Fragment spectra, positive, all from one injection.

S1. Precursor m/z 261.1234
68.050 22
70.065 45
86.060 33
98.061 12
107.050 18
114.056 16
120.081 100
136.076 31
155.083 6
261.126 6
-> C14H17N2O3+; most likely C14H16N2O3 as [M+H]+. No structure assigned. Likely class: Carboxylic acids and derivatives. (p = 0.94). Retention time: 0.6 min.
Assigned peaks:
68.050 = C4H6N+
70.065 = C4H8N+
86.060 = C4H8NO+
98.061 = C5H8NO+
107.050 = C7H7O+
114.056 = C5H8NO2+
120.081 = C8H10N+
136.076 = C8H10NO+
261.126 = precursor
Structure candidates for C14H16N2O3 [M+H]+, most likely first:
cyclo(Phe-4-Hyp), O=C1C(Cc2ccccc2)N=C(O)C2CC(O)CN12, p=30%
cyclo(tyrosyl-prolyl), O=C1NC(Cc2ccc(O)cc2)C(=O)N2CCCC12, p=27%
cyclo(-L-Phe-D-6-Hyp), O=C1C(Cc2ccccc2)N=C(O)C2(O)CCCN12, p=9%
O=C1NC(Cc2ccccc2)C(=O)N2CCC(O)C12, p=3%
none of these, p=31%

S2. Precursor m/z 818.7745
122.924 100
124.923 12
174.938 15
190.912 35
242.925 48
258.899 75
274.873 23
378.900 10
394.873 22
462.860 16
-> Not annotated. Retention time: 0.8 min.

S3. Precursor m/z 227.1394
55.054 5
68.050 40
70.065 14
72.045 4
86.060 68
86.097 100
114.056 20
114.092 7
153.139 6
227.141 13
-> [M+H]+ of C11H18N2O3. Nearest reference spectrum cyclo(L-Leu-L-4-Hyp), CC(C)CC1NC(=O)C2CC(O)CN2C1=O; the fit is partial, so an isomer is as likely. Belongs to Organic acids and derivatives / Carboxylic acids and derivatives. Retention time: 0.7 min.
Assigned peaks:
68.050 = C4H6N+
70.065 = C4H8N+
72.045 = C3H6NO+
86.060 = C4H8NO+
86.097 = C5H12N+
114.056 = C5H8NO2+
114.092 = C6H12NO+
153.139 = C9H17N2+
227.141 = precursor

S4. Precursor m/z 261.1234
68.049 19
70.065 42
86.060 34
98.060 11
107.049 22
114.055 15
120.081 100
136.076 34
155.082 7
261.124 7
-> Ion formula C14H17N2O3+; adduct and structure open. Likely class: Carboxylic acids and derivatives. (p = 1.00). Retention time: 0.6 min.
Assigned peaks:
68.049 = C4H6N+
70.065 = C4H8N+
86.060 = C4H8NO+
98.060 = C5H8NO+
107.049 = C7H7O+
114.055 = C5H8NO2+
120.081 = C8H10N+
136.076 = C8H10NO+
155.082 = C7H11N2O2+
261.124 = precursor

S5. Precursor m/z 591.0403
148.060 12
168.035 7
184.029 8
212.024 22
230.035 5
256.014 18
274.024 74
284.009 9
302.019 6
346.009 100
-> No confident match or formula. Retention time: 0.8 min.

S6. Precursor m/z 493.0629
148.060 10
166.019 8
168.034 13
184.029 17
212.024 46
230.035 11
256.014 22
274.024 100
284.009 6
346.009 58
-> Unassigned. Retention time: 0.8 min.

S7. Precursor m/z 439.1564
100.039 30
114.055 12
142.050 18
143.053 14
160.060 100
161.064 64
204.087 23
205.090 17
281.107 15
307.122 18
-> C16H27N2O12+; most likely C16H26N2O12 as [M+H]+. No structure assigned. Likely class: Carboxylic acids and derivatives. (p = 0.91). Retention time: 0.9 min.
Assigned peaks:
100.039 = C4H6NO2+
114.055 = C5H8NO2+
142.050 = C6H8NO3+
160.060 = C6H10NO4+
204.087 = C8H14NO5+

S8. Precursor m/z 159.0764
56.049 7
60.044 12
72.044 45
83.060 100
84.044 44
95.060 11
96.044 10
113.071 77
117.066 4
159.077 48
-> Neutral formula C6H10N2O3 ([M+H]+); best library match 5-hydroxyectoine, SMILES CC1=NC(C(=O)O)C(O)CN1. Class: Organic acids and derivatives / Carboxylic acids and derivatives. Retention time: 0.8 min.
Assigned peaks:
56.049 = C3H6N+
60.044 = C2H6NO+
72.044 = C3H6NO+
83.060 = C4H7N2+
84.044 = C4H6NO+
95.060 = C5H7N2+
96.044 = C5H6NO+
113.071 = C5H9N2O+
117.066 = C4H9N2O2+
159.077 = precursor

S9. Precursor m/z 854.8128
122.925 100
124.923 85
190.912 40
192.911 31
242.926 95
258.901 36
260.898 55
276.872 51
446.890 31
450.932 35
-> Not annotated. Retention time: 0.8 min.

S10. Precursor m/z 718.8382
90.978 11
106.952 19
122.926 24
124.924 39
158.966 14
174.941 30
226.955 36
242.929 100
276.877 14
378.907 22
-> Not annotated. Retention time: 0.8 min.

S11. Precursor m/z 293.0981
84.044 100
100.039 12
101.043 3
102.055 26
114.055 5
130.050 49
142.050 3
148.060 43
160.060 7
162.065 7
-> C10H17N2O8+; most likely C10H16N2O8 as [M+H]+. No structure assigned. Likely class: Carboxylic acids and derivatives. (p = 0.97). Retention time: 0.8 min.
Assigned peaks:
84.044 = C4H6NO+
100.039 = C4H6NO2+
102.055 = C4H8NO2+
114.055 = C5H8NO2+
130.050 = C5H8NO3+
148.060 = C5H10NO4+
160.060 = C6H10NO4+
Structure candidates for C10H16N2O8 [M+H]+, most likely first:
O=C(O)CCC(NCNC(CC(=O)O)C(=O)O)C(=O)O (in silico), p=8%
O=C(O)CCC(NC(=O)CCC(NO)C(=O)O)C(=O)O (in silico), p=7%
EDTA, O=C(O)CN(CCN(CC(=O)O)CC(=O)O)CC(=O)O, p=5%
none of these, p=80%

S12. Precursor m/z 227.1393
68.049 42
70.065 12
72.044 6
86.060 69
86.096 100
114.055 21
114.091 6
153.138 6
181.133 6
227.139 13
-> Formula C11H18N2O3, ion [M+H]+. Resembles cyclo(L-Leu-L-4-Hyp) (CC(C)CC1NC(=O)C2CC(O)CN2C1=O) but not peak for peak; possibly an isomer. Belongs to Organic acids and derivatives / Carboxylic acids and derivatives. Retention time: 0.6 min.
Assigned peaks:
68.049 = C4H6N+
70.065 = C4H8N+
72.044 = C3H6NO+
86.060 = C4H8NO+
86.096 = C5H12N+
114.055 = C5H8NO2+
114.091 = C6H12NO+
153.138 = C9H17N2+
181.133 = C10H17N2O+
227.139 = precursor

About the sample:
Organism or sample type: Amycolatopsis japonicum
Acquired on: Orbitrap ID-X
Preparation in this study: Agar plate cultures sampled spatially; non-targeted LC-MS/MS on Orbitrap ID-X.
Sample metadata: setting: agar plate
Data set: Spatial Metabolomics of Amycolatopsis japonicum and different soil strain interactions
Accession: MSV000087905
